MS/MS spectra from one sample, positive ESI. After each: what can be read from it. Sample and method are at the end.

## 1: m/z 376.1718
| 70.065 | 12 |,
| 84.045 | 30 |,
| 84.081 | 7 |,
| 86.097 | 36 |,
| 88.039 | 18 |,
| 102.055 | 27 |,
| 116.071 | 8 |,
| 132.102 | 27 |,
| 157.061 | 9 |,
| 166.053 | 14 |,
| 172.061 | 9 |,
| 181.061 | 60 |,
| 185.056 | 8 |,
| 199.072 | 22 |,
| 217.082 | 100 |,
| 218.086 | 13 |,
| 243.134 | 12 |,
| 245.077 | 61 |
Ion C15H26N3O8+, likely [M+H]+ of C15H25N3O8; structure open. Likely class: Polypeptides. (p = 0.97). It comes off at 1.2 min.
Peaks:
- 245.077 C9H13N2O6+
- 243.134 C11H19N2O4+
- 217.082 C8H13N2O5+
- 199.072 C8H11N2O4+
- 185.056 C7H9N2O4+
- 181.061 C8H9N2O3+
- 172.061 C7H10NO4+
- 166.053 C11H6N2+•
- 157.061 C6H9N2O3+
- 132.102 C6H14NO2+
- 116.071 C5H10NO2+
- 102.055 C4H8NO2+
- 88.039 C3H6NO2+
- 86.097 C5H12N+
- 84.081 C5H10N+
- 84.045 C4H6NO+
- 70.065 C4H8N+
Candidates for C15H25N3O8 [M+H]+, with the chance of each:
- Asp-Glu-Leu, CC(C)CC(NC(=O)C(CCC(=O)O)NC(=O)C(N)CC(=O)O)C(=O)O 10%
- Asp-Glu-Ile, CCC(C)C(NC(=O)C(CCC(=O)O)NC(=O)C(N)CC(=O)O)C(=O)O 7%
- Glu-Asp-Ile, CCC(C)C(NC(=O)C(CC(=O)O)NC(=O)C(N)CCC(=O)O)C(=O)O 4%
- not listed 79%

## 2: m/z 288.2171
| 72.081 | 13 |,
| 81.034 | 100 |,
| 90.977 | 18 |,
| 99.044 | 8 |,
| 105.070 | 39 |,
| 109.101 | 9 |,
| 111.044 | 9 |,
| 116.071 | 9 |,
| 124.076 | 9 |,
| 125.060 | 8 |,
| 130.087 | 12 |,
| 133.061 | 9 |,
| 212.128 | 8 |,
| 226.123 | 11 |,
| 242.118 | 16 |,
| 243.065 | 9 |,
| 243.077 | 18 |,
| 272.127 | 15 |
Ion formula C15H30NO4+; adduct and structure open. (p = 0.91). It comes off at 1.2 min.
Peaks:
- 130.087 C6H12NO2+
- 125.060 C7H9O2+
- 124.076 C7H10NO+
- 116.071 C5H10NO2+
- 111.044 C6H7O2+
- 109.101 C8H13+
- 105.070 C8H9+
- 99.044 C5H7O2+
- 81.034 C5H5O+
- 72.081 C4H10N+

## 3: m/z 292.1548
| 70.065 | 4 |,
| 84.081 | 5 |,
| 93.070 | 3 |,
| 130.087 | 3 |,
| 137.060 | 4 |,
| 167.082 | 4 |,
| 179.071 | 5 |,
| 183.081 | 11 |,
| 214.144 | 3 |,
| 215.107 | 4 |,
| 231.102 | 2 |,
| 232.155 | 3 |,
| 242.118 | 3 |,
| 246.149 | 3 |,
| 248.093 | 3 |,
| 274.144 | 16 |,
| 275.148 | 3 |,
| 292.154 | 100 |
Ion C16H22NO4+, likely [M+H]+ of C16H21NO4; structure open. (p = 0.84). It comes off at 1.3 min.
Peaks:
- 292.154 C16H22NO4+ precursor
- 274.144 C16H20NO3+ loss of H2O
- 248.093 C13H14NO4+ loss of C3H8
- 246.149 C15H20NO2+ loss of CH2O2
- 242.118 C15H16NO2+ loss of CH6O2
- 231.102 C14H15O3+ loss of C2H7NO
- 215.107 C14H15O2+ loss of C2H7NO2
- 183.081 C13H11O+
- 179.071 C10H11O3+
- 137.060 C8H9O2+
- 130.087 C6H12NO2+
- 93.070 C7H9+
- 84.081 C5H10N+
- 70.065 C4H8N+

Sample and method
Source: Homo sapiens
Acquired on: Q Exactive
Study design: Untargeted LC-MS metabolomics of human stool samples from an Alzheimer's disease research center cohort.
This injection: material: stool
Data set: U19 Stanford ADRC Samples
